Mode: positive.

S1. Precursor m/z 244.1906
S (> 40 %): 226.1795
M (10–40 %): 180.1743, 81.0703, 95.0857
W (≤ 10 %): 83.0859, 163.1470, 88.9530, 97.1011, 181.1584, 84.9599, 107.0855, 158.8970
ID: Likely formula C13H25NO3 ([M+H]+, ion C13H26NO3+). Likely class: Fatty Acyls. Observed at 2.7 min.
Chance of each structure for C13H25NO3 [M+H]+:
- 13-amino-13-oxotridecanoic acid, NC(=O)CCCCCCCCCCCC(=O)O (in silico): 21%
- none of these: 79%
Assigned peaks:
- 226.1795 = C13H24NO2+ (H2O lost)
- 181.1584 = C12H21O+ (CH5NO2 lost)
- 180.1743 = C12H22N+ (CH2O2 + H2O lost)
- 163.1470 = C12H19+ (CH7NO3 lost)
- 107.0855 = C8H11+
- 97.1011 = C7H13+
- 95.0857 = C7H11+
- 83.0859 = C6H11+
- 81.0703 = C6H9+

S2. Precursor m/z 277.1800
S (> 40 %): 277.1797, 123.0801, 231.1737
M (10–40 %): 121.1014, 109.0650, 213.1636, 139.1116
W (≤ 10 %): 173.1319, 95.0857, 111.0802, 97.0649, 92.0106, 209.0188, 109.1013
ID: Ion formula C17H25O3+; adduct and structure open. Observed at 2.9 min.
Assigned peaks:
- 277.1797 = precursor
- 231.1737 = C16H23O+ (CH2O2 lost)
- 213.1636 = C16H21+ (CH2O2 + H2O lost)
- 173.1319 = C13H17+
- 139.1116 = C9H15O+
- 123.0801 = C8H11O+
- 121.1014 = C9H13+
- 111.0802 = C7H11O+
- 109.1013 = C8H13+
- 109.0650 = C7H9O+
- 97.0649 = C6H9O+
- 95.0857 = C7H11+

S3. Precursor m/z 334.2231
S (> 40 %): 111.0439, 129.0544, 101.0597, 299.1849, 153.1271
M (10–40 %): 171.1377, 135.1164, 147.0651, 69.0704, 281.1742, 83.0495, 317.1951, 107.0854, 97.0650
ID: Likely formula C16H28O6 ([M+NH4]+, ion C16H32NO6+). Observed at 3.1 min.
Chance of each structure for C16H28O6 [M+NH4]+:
- O=C(O)CCCCCCCCCOC(=O)CCCCC(=O)O (in silico): 17%
- none of these: 83%
Assigned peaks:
- 317.1951 = C16H29O6+ (NH3 lost)
- 299.1849 = C16H27O5+ (H2O + NH3 lost)
- 281.1742 = C16H25O4+ (2 H2O + NH3 lost)
- 171.1377 = C10H19O2+
- 153.1271 = C10H17O+
- 147.0651 = C6H11O4+
- 135.1164 = C10H15+
- 129.0544 = C6H9O3+
- 111.0439 = C6H7O2+
- 107.0854 = C8H11+
- 101.0597 = C5H9O2+
- 97.0650 = C6H9O+
- 83.0495 = C5H7O+
- 69.0704 = C5H9+

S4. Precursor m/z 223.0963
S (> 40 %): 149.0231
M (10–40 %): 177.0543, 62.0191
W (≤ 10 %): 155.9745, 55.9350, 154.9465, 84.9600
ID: Diethyl phthalate, CCOC(=O)c1ccccc1C(=O)OCC; C12H14O4, [M+H]+. No standard was run. Likely class: Benzene and substituted derivatives. Observed at 3.2 min.
Chance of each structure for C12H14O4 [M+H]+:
- Diethyl phthalate, CCOC(=O)c1ccccc1C(=O)OCC: 90%
- 3,3-diethoxy-2-benzofuran-1-one, CCOC1(OCC)OC(=O)c2ccccc21: 5%
- none of these: 5%
Assigned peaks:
- 177.0543 = C10H9O3+ (C2H6O lost)
- 149.0231 = C8H5O3+ (C4H10O lost)

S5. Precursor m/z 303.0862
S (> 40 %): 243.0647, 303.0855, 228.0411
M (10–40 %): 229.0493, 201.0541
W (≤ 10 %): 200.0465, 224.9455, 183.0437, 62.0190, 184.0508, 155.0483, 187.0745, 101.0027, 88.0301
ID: Likely formula C16H14O6 ([M+H]+, ion C16H15O6+). Observed at 2.7 min.
Assigned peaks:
- 303.0855 = precursor
- 243.0647 = C14H11O4+ (C2H4O2 lost)
- 229.0493 = C13H9O4+ (C3H6O2 lost)
- 228.0411 = C13H8O4+•
- 201.0541 = C12H9O3+
- 183.0437 = C12H7O2+

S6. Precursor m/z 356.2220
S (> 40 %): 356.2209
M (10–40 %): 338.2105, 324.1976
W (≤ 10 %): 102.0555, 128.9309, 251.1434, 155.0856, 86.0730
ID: Ion formula C22H30NO3+; adduct and structure open. Observed at 2.6 min.
Assigned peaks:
- 356.2209 = precursor
- 338.2105 = C22H28NO2+ (H2O lost)
- 324.1976 = C21H26NO2+ (CH4O lost)
- 251.1434 = C18H19O+
- 155.0856 = C12H11+
- 102.0555 = C4H8NO2+

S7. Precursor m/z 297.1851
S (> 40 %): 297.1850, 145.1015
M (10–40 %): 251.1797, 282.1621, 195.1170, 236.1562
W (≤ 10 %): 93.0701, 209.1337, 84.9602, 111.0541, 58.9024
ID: Ion formula C20H25O2+; adduct and structure open. Likely class: Prenol lipids. Observed at 3.0 min.
Assigned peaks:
- 297.1850 = precursor
- 282.1621 = C19H22O2+•
- 251.1797 = C19H23+ (CH2O2 lost)
- 236.1562 = C18H20+•
- 209.1337 = C16H17+ (C4H8O2 lost)
- 195.1170 = C15H15+
- 145.1015 = C11H13+
- 93.0701 = C7H9+

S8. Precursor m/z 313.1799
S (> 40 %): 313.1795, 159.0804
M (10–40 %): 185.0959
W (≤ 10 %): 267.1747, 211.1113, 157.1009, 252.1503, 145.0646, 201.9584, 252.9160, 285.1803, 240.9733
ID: Ion formula C20H25O3+; adduct and structure open. Likely class: Prenol lipids. Observed at 3.0 min.
Assigned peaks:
- 313.1795 = precursor
- 267.1747 = C19H23O+ (CH2O2 lost)
- 211.1113 = C15H15O+
- 185.0959 = C13H13O+
- 159.0804 = C11H11O+
- 157.1009 = C12H13+
- 145.0646 = C10H9O+

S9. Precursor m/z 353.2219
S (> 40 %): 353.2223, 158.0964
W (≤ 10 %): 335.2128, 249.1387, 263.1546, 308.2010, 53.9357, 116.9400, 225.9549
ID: Best ion formula, uncertain: C22H29N2O2+. Likely class: Indoles and derivatives. Observed at 2.7 min.
Assigned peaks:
- 353.2223 = precursor
- 335.2128 = C22H27N2O+ (H2O lost)
- 308.2010 = C21H26NO+ (CH3NO lost)
- 263.1546 = C18H19N2+ (C4H10O2 lost)
- 249.1387 = C17H17N2+
- 158.0964 = C11H12N+

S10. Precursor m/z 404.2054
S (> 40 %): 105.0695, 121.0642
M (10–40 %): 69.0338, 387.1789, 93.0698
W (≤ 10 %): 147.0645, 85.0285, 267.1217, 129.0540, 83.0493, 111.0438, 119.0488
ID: Likely formula C22H26O6 ([M+NH4]+, ion C22H30NO6+). Observed at 3.4 min.
Chance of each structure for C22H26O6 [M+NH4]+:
- Cc1ccc(C2OC3COC(c4ccc(C)cc4)OC3C(C(O)CO)O2)cc1: 47%
- Cc1ccc(C2OCC(C(O)C(O)C3COC(c4ccc(C)cc4)O3)O2)cc1: 9%
- Cc1ccccc1C1OC2COC(c3ccccc3C)OC2C(C(O)CO)O1: 4%
- Cc1ccc(C2OCC(C3OC(c4ccc(C)cc4)OC3C(O)CO)O2)cc1: 3%
- none of these: 37%
Assigned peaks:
- 387.1789 = C22H27O6+ (NH3 lost)
- 267.1217 = C14H19O5+
- 147.0645 = C6H11O4+
- 129.0540 = C6H9O3+
- 121.0642 = C8H9O+
- 105.0695 = C8H9+
- 93.0698 = C7H9+
- 85.0285 = C4H5O2+
- 83.0493 = C5H7O+
- 69.0338 = C4H5O+

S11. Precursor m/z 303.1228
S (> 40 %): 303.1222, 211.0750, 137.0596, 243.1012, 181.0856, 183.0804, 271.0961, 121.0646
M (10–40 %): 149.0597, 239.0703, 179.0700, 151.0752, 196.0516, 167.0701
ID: Likely formula C17H18O5 ([M+H]+, ion C17H19O5+). Observed at 2.9 min.
Assigned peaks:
- 303.1222 = precursor
- 271.0961 = C16H15O4+ (CH4O lost)
- 243.1012 = C15H15O3+ (C2H4O2 lost)
- 239.0703 = C15H11O3+ (C2H8O2 lost)
- 211.0750 = C14H11O2+ (C3H8O3 lost)
- 196.0516 = C13H8O2+•
- 183.0804 = C13H11O+
- 181.0856 = C10H13O3+
- 179.0700 = C10H11O3+
- 167.0701 = C9H11O3+
- 151.0752 = C9H11O2+
- 149.0597 = C9H9O2+
- 137.0596 = C8H9O2+
- 121.0646 = C8H9O+

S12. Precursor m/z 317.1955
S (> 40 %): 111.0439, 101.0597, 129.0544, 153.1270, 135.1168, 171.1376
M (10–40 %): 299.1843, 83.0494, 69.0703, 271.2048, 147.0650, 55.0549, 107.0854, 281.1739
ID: Ion formula C16H29O6+; adduct and structure open. Observed at 3.1 min.
Assigned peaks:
- 299.1843 = C16H27O5+ (H2O lost)
- 281.1739 = C16H25O4+ (2 H2O lost)
- 171.1376 = C10H19O2+
- 153.1270 = C10H17O+
- 147.0650 = C6H11O4+
- 135.1168 = C10H15+
- 129.0544 = C6H9O3+
- 111.0439 = C6H7O2+
- 107.0854 = C8H11+
- 101.0597 = C5H9O2+
- 83.0494 = C5H7O+
- 69.0703 = C5H9+
- 55.0549 = C4H7+

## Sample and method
Instrument: LTQ Orbitrap
Preparation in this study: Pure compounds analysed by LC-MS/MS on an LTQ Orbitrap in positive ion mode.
Run type: standard
Material: pure plant-isolated natural compound
Method: LTQ Orbitrap, positive mode
Study: MSMS-Chooser-[PF078-Stds-01]
Accession: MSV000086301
